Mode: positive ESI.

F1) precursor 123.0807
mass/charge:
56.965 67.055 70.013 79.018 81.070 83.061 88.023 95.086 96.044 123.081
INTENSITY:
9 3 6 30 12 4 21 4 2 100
Fragment formulas: 95.086 C7H11+, 81.070 C6H9+, 79.018 C5H3O+. C8H11O+; most likely C8H10O as [M+H]+. No structure assigned. Confidence 0.98. Retention 5.3 min.

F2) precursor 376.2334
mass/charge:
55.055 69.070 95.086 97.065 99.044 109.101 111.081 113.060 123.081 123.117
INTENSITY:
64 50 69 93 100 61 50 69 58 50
Fragments: 99.044 C5H7O2+, 97.065 C6H9O+. The ion is C18H34NO7+. Confidence 0.98. Retention 5.3 min.

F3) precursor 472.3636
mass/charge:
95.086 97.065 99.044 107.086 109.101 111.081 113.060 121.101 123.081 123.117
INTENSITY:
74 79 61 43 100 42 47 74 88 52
The ion is C26H50NO6+. Confidence 0.94. Retention 5.4 min.

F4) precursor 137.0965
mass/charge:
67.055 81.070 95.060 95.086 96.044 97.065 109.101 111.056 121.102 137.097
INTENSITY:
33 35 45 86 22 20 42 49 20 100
Assigned ions: 109.101 C8H13+, 95.086 C7H11+. The ion is C9H13O+. Confidence 1.00. Retention 5.4 min.

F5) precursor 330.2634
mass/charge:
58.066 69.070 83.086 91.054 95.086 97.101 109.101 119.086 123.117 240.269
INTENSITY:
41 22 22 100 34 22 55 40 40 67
Fragment formulas: 240.269 C16H34N+, 123.117 C9H15+, 119.086 C9H11+, 109.101 C8H13+, 95.086 C7H11+, 91.054 C7H7+. The ion is C18H36NO4+. Confidence 0.99. Retention 5.4 min.

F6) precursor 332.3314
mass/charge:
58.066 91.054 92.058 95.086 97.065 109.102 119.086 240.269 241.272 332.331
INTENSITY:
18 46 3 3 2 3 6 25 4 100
Benzyl-dimethyl-tetradecylammonium, CCCCCCCCCCCCCC[N+](C)(C)Cc1ccccc1 or a close isomer (C23H42N, [M]+). Confidence 0.93. Retention 5.4 min.
Structure candidates for C23H42N [M]+, most likely first: Benzyl-dimethyl-tetradecylammonium, CCCCCCCCCCCCCC[N+](C)(C)Cc1ccccc1 0.93; something else 0.07

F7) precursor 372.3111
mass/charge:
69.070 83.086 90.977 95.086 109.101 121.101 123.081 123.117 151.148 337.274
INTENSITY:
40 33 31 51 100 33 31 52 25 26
Assigned ions: 123.117 C9H15+, 109.101 C8H13+, 95.086 C7H11+. The ion is C21H42NO4+. Confidence 1.00. Retention 5.4 min.

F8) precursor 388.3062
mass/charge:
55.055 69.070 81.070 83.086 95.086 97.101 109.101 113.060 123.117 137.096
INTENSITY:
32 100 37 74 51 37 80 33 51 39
The ion is C21H42NO5+. Confidence 0.99. Retention 5.5 min.

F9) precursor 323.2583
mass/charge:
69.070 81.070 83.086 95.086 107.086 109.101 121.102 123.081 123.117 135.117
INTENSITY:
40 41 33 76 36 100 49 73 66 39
The ion is C20H35O3+. Confidence 1.00. Retention 5.5 min.

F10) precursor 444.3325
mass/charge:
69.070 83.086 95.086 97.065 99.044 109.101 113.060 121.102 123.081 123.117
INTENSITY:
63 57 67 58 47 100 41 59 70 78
Peaks explained: 123.117 C9H15+, 109.101 C8H13+, 95.086 C7H11+. C24H46NO6+; most likely C24H42O6 as [M+NH4]+. No structure assigned. Confidence 0.94. Retention 5.5 min.

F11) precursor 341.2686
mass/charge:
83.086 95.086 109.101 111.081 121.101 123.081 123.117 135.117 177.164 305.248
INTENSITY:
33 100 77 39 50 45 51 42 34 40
Fragment formulas: 109.101 C8H13+, 95.086 C7H11+. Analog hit: FA 18:1;O2 | [M+H-H2O]+ | delta +44.0262 | +C2H4O. That gives C20H37O4+. The link is tentative. Retention 5.5 min.

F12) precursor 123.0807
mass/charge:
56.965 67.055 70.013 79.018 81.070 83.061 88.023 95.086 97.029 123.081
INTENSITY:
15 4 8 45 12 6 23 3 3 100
Fragment formulas: 95.086 C7H11+, 81.070 C6H9+, 79.018 C5H3O+, 67.055 C5H7+. C8H11O+; most likely C8H10O as [M+H]+. No structure assigned. Confidence 0.99. Retention 5.5 min.

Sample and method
Source: Mus musculus
Instrument: Q Exactive
Study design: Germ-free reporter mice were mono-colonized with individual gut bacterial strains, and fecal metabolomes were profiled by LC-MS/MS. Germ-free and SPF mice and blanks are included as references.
Sample metadata: treatment: mono-colonized with Bacteroides uniformis; material: feces
Dataset: Mono-Colonized GF Reporter Mice
MassIVE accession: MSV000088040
